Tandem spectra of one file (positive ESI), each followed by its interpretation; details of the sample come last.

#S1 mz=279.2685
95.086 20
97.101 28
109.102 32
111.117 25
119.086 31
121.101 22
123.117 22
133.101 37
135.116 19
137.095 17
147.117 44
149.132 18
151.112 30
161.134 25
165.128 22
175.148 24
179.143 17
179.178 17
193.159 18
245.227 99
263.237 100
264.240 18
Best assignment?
The ion is C19H35O+. Estimated probability 1.00. Observed at 9.5 min.
Annotated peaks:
  m/z 263.237 C18H31O+ loss of CH4
  m/z 245.227 C18H29+ loss of CH6O
  m/z 193.159 C13H21O+ loss of C6H14
  m/z 179.143 C12H19O+
  m/z 151.112 C10H15O+
  m/z 149.132 C11H17+
  m/z 147.117 C11H15+
  m/z 137.095 C9H13O+
  m/z 135.116 C10H15+
  m/z 133.101 C10H13+
  m/z 123.117 C9H15+
  m/z 121.101 C9H13+
  m/z 119.086 C9H11+
  m/z 111.117 C8H15+
  m/z 109.102 C8H13+
  m/z 97.101 C7H13+
  m/z 95.086 C7H11+

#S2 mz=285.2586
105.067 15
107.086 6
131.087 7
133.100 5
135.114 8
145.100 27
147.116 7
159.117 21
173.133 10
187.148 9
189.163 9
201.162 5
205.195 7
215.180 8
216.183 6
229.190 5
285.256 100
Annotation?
The ion is C21H33+. Estimated probability 1.00. Observed at 9.5 min.
Annotated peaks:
  m/z 285.256 C21H33+ (precursor)
  m/z 215.180 C16H23+ loss of C5H10
  m/z 205.195 C15H25+ loss of C6H8
  m/z 189.163 C14H21+ loss of C7H12
  m/z 187.148 C14H19+ loss of C7H14
  m/z 173.133 C13H17+
  m/z 159.117 C12H15+
  m/z 147.116 C11H15+
  m/z 145.100 C11H13+
  m/z 107.086 C8H11+

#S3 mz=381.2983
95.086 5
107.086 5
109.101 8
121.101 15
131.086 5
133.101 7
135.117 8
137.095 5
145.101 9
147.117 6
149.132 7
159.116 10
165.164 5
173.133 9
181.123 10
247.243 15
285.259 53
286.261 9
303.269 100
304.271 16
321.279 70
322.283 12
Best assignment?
Ion formula probably C23H41O4+. Estimated probability 0.59. Observed at 9.6 min.
Structure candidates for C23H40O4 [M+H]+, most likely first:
  Persin, CCCCCC=CCC=CCCCCCCCC(=O)CC(O)COC(C)=O (16%)
  other (84%)
Annotated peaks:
  m/z 321.279 C21H37O2+ loss of C2H4O2
  m/z 303.269 C21H35O+ loss of C2H6O3
  m/z 285.259 C21H33+ loss of C2H8O4
  m/z 247.243 C18H31+
  m/z 181.123 C11H17O2+
  m/z 165.164 C12H21+
  m/z 159.116 C12H15+
  m/z 149.132 C11H17+
  m/z 147.117 C11H15+
  m/z 145.101 C11H13+
  m/z 137.095 C9H13O+
  m/z 135.117 C10H15+
  m/z 133.101 C10H13+
  m/z 131.086 C10H11+
  m/z 121.101 C9H13+
  m/z 109.101 C8H13+
  m/z 107.086 C8H11+
  m/z 95.086 C7H11+

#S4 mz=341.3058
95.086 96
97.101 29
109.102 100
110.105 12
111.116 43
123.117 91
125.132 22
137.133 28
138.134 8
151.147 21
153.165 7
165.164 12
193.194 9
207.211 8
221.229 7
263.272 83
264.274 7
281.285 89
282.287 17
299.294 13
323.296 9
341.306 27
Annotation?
Level 3: related to the [M+H-H2O]+ ion of 2,4-dihydroxyheptadecyl acetate, CCCCCCCCCCCCCC(O)CC(O)COC(C)=O, with +C2H4 (+28.0313 Da). Ion formula C21H41O3+. The formula is firmer than the structure. Observed at 9.8 min.
Annotated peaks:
  m/z 341.306 C21H41O3+ (precursor)
  m/z 281.285 C19H37O+ loss of C2H4O2
  m/z 263.272 C19H35+ loss of C2H6O3
  m/z 207.211 C15H27+
  m/z 193.194 C14H25+
  m/z 165.164 C12H21+
  m/z 137.133 C10H17+
  m/z 125.132 C9H17+
  m/z 123.117 C9H15+
  m/z 111.116 C8H15+
  m/z 109.102 C8H13+
  m/z 97.101 C7H13+
  m/z 95.086 C7H11+

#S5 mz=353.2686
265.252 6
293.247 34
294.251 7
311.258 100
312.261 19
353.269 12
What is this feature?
Ion C21H37O4+, likely [M+H]+ of C21H36O4; structure open. Estimated probability 0.97. Observed at 10.1 min.
Annotated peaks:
  m/z 353.269 C21H37O4+ (precursor)
  m/z 311.258 C19H35O3+ loss of C2H2O
  m/z 293.247 C19H33O2+ loss of C2H4O2
  m/z 265.252 C18H33O+ loss of C3H4O3

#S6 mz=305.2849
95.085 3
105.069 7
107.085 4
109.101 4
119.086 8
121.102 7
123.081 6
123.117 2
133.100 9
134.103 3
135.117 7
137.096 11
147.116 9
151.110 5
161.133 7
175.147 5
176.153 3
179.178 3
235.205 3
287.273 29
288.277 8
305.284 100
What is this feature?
The ion is C21H37O+. Estimated probability 0.99. Observed at 10.2 min.
Annotated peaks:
  m/z 305.284 C21H37O+ (precursor)
  m/z 287.273 C21H35+ loss of H2O
  m/z 235.205 C16H27O+ loss of C5H10
  m/z 175.147 C13H19+
  m/z 161.133 C12H17+
  m/z 147.116 C11H15+
  m/z 137.096 C9H13O+
  m/z 135.117 C10H15+
  m/z 133.100 C10H13+
  m/z 123.117 C9H15+
  m/z 123.081 C8H11O+
  m/z 119.086 C9H11+
  m/z 109.101 C8H13+
  m/z 107.085 C8H11+
  m/z 105.069 C8H9+
  m/z 95.085 C7H11+

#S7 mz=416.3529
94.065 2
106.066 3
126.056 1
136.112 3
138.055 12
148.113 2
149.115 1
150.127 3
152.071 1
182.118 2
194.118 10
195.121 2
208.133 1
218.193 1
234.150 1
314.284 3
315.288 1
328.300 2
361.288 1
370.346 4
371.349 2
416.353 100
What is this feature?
Ion C27H46NO2+, likely [M+H]+ of C27H45NO2; structure open. Estimated probability 0.75. Observed at 11.3 min.
Annotated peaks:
  m/z 416.353 C27H46NO2+ (precursor)
  m/z 370.346 C26H44N+ loss of CH2O2
  m/z 328.300 C23H38N+ loss of C4H8O2
  m/z 314.284 C22H36N+
  m/z 234.150 C14H20NO2+
  m/z 208.133 C12H18NO2+
  m/z 194.118 C11H16NO2+
  m/z 182.118 C10H16NO2+
  m/z 152.071 C8H10NO2+
  m/z 150.127 C10H16N+
  m/z 148.113 C10H14N+
  m/z 138.055 C7H8NO2+
  m/z 136.112 C9H14N+
  m/z 106.066 C7H8N+
  m/z 94.065 C6H8N+

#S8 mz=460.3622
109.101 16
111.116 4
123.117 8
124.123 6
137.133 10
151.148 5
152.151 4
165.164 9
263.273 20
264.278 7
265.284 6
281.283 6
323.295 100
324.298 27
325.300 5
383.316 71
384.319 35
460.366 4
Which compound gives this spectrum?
Ion C25H50NO6+, likely [M+NH4]+ of C25H46O6; structure open. Estimated probability 0.98. Observed at 11.3 min.
Annotated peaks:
  m/z 460.366 C25H50NO6+ (precursor)
  m/z 383.316 C23H43O4+ loss of C2H7NO2
  m/z 323.295 C21H39O2+
  m/z 281.283 C19H37O+
  m/z 263.273 C19H35+
  m/z 165.164 C12H21+
  m/z 151.148 C11H19+
  m/z 123.117 C9H15+
  m/z 111.116 C8H15+
  m/z 109.101 C8H13+

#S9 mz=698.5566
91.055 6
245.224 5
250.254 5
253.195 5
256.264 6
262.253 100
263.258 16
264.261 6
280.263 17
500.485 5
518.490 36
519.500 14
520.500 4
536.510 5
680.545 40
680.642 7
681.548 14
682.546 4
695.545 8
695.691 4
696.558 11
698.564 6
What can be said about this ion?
Ion C40H76NO8+, likely [M+H]+ of C40H75NO8; structure open. Class: Sphingolipids. Estimated probability 0.96. Observed at 11.8 min.
Annotated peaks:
  m/z 680.545 C40H74NO7+ loss of H2O
  m/z 280.263 C18H34NO+
  m/z 262.253 C18H32N+
  m/z 256.264 C16H34NO+
  m/z 253.195 C19H25+
  m/z 250.254 C17H32N+
  m/z 91.055 C7H7+

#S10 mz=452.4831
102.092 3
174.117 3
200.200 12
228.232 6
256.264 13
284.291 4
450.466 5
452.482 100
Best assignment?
Ion C30H62NO+, likely [M+H]+ of C30H61NO; structure open. Estimated probability 0.93. Observed at 13.2 min.
Structure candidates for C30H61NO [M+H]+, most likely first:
  N-octadecyldodecanamide, CCCCCCCCCCCCCCCCCCNC(=O)CCCCCCCCCCC (46%)
  N-hexadecyltetradecanamide, CCCCCCCCCCCCCCCCNC(=O)CCCCCCCCCCCCC (9%)
  N-tetradecylhexadecanamide, CCCCCCCCCCCCCCCC(=O)NCCCCCCCCCCCCCC (6%)
  other (39%)
Annotated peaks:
  m/z 452.482 C30H62NO+ (precursor)
  m/z 256.264 C16H34NO+
  m/z 228.232 C14H30NO+
  m/z 200.200 C12H26NO+
  m/z 102.092 C5H12NO+

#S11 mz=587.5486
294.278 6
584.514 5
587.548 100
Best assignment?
The ion is C36H72N2NaO2+. This ion alone may not settle the call. Estimated probability 0.98. Observed at 13.2 min.

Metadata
Organism: Homo sapiens
Acquired on: maXis
Study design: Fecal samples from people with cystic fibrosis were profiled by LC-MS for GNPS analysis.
Clinical group: cystic fibrosis
Material: feces
Study: CF Fecal study
